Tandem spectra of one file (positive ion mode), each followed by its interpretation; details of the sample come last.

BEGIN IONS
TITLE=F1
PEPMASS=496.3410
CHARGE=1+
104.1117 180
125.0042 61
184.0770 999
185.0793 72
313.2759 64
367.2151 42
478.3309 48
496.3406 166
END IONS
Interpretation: The ion is C24H51NO7P+. Likely class: Glycerophospholipids. (p = 0.99). Elutes at 399 s.
Assigned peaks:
  184.0770 C12H10NO+
  313.2759 C19H37O3+
  478.3309 C24H49NO6P+ (H2O lost)
  496.3406 C24H51NO7P+ precursor

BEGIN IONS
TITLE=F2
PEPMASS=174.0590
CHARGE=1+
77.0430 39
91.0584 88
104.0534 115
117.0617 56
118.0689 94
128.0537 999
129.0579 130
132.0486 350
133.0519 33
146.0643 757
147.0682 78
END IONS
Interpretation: Ion formula probably C7H12NO2S+. (p = 0.51). Elutes at 187 s.
Assigned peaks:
  91.0584 C4H11S+ (C3HNO2 lost)
  104.0534 C4H10NS+ (C3H2O2 lost)
  118.0689 C5H12NS+ (C2O2 lost)
  128.0537 C6H10NS+ (CH2O2 lost)
  132.0486 C5H10NOS+ (C2H2O lost)
  146.0643 C6H12NOS+ (CO lost)

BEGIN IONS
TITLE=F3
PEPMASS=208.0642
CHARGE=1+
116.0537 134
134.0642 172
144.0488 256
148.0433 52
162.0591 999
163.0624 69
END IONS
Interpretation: The ion is C7H14NO4S+. Likely class: Carboxylic acids and derivatives. (p = 0.92). Elutes at 161 s.
Assigned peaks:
  116.0537 C5H10NS+ (C2H4O4 lost)
  134.0642 C5H12NOS+ (C2H2O3 lost)
  144.0488 C6H10NOS+ (CH2O2 + H2O lost)
  148.0433 C5H10NO2S+ (C2H4O2 lost)
  162.0591 C6H12NO2S+ (CH2O2 lost)

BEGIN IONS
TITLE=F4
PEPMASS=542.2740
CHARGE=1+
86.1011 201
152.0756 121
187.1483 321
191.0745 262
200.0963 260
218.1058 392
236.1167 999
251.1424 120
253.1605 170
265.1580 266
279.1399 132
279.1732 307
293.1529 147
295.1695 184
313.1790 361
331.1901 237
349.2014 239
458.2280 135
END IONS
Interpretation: Likely formula C25H39N3O10 ([M+H]+, ion C25H40N3O10+). Likely class: Carboxylic acids and derivatives. (p = 0.90). Elutes at 207 s.
Chance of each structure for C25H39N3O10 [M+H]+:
  CC(C)CC(NC(=O)C(NCC(=O)C(O)C(O)C(O)CO)C(C)O)C(=O)NC(Cc1ccccc1)C(=O)O (in silico), p=15%
  CCC(C)C(NC(=O)C(NCC(=O)C(O)C(O)C(O)CO)C(C)O)C(=O)NC(Cc1ccccc1)C(=O)O (in silico), p=3%
  something else, p=82%
Assigned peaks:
  187.1483 C14H19+
  191.0745 C14H9N+•
  200.0963 C12H12N2O+•
  218.1058 C12H14N2O2+•
  236.1167 C12H16N2O3+•
  251.1424 C16H17N3+•
  253.1605 C18H21O+
  265.1580 C17H19N3+•
  279.1399 C19H19O2+
  279.1732 C15H23N2O3+
  293.1529 C15H21N2O4+
  313.1790 C15H25N2O5+
  331.1901 C15H27N2O6+
  458.2280 C21H34N2O9+•

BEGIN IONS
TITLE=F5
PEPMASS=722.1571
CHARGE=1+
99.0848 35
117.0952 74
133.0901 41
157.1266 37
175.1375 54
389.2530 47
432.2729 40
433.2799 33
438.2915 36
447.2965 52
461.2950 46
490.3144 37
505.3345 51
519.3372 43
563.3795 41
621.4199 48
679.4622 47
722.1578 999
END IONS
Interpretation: C33H36BrF2KN5O4+ fits the precursor and fragments; [M+K]+ of C33H36BrF2N5O4. Structure not assigned. Elutes at 618 s.
Assigned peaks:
  133.0901 C4H10FN4+
  447.2965 C28H36FN4+
  461.2950 C28H36FN5+•
  722.1578 C33H36BrF2KN5O4+ precursor

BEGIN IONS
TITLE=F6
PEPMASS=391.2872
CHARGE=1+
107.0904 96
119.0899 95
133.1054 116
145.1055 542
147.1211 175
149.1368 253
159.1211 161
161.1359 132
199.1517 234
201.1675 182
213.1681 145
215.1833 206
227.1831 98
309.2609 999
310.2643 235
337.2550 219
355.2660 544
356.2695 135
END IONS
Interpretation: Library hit: 12-Ketolithocholic acid; C24H38O4; [M+H]+; CC(CCC(=O)O)C1CCC2C3CCC4CC(O)CCC4(C)C3CC(=O)C12C. Elutes at 344 s.
Assigned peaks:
  309.2609 C23H33+ (CH6O4 lost)
  337.2550 C24H33O+ (3 H2O lost)
  355.2660 C24H35O2+ (2 H2O lost)

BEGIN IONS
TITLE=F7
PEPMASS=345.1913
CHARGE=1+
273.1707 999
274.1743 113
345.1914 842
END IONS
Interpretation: Likely formula C15H30O7 ([M+Na]+, ion C15H30NaO7+). (p = 0.98). Elutes at 243 s.
Chance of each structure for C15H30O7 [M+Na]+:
  CC(O)COC(C)COC(C)COC(C)COCCC(=O)O, p=22%
  CC(O)COC(C)COC(C)COC(C)COC(C)C(=O)O (in silico), p=12%
  CCCCOCCOCCOCCOCCOCCC(=O)O, p=7%
  something else, p=59%
Assigned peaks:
  273.1707 C14H25O5+ (CH5NaO2 lost)
  345.1914 C15H30NaO7+ precursor

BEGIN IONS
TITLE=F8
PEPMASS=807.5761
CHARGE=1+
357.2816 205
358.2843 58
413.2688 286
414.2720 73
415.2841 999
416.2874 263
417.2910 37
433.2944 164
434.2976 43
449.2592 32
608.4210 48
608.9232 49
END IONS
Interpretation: The ion is C48H80NaO8+. (p = 1.00). Elutes at 367 s.
Assigned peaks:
  357.2816 C24H37O2+
  415.2841 C24H40NaO4+
  433.2944 C24H42NaO5+

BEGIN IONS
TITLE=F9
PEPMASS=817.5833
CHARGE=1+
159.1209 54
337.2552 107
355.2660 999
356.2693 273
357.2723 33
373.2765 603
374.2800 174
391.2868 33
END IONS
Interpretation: Ion formula probably C48H81O10+. (p = 0.72). Elutes at 298 s.
Chance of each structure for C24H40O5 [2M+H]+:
  cholic acid, CC(CCC(=O)O)C1CCC2C3C(O)CC4CC(O)CCC4(C)C3CC(O)C12C, p=30%
  something else, p=70%
Assigned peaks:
  337.2552 C24H33O+
  355.2660 C24H35O2+
  373.2765 C24H37O3+

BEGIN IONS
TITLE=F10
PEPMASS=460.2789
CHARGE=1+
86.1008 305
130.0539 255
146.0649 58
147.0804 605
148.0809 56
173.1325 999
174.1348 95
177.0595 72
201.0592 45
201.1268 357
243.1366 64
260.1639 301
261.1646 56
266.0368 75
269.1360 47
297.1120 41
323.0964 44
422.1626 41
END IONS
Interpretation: Likely formula C20H37N5O7 ([M+H]+, ion C20H38N5O7+). (p = 0.95). Elutes at 189 s.
Assigned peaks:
  130.0539 C8H6N2+•
  173.1325 C13H17+
  201.1268 C12H15N3+•
  243.1366 C11H19N2O4+
  269.1360 C9H21N2O7+

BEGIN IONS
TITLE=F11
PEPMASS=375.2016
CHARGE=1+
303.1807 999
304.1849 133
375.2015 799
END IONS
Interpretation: Likely formula C16H32O8 ([M+Na]+, ion C16H32NaO8+). Likely class: Carboxylic acids and derivatives. (p = 0.95). Elutes at 236 s.
Chance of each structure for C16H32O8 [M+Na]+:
  CCCOCCOCCOCCOCCOCCOCCC(=O)O, p=10%
  CC(C)OCCOCCOCCOCCOCCOCCC(=O)O, p=8%
  something else, p=82%

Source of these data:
Species: Mus musculus
Acquired on: impact
Study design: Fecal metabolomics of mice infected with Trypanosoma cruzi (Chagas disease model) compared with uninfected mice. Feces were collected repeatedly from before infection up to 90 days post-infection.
Extract: 50% methanol
Time: day 28 post-infection
Material: feces
Method: LC-MS C18 positive ESI, maXis Impact
Health: Chagas disease (infected)
Latitude and longitude as deposited: 32.84 N, 117.26 W
Infection phase: post
Treatment: Trypanosoma cruzi infection (CL+Luc)
Repository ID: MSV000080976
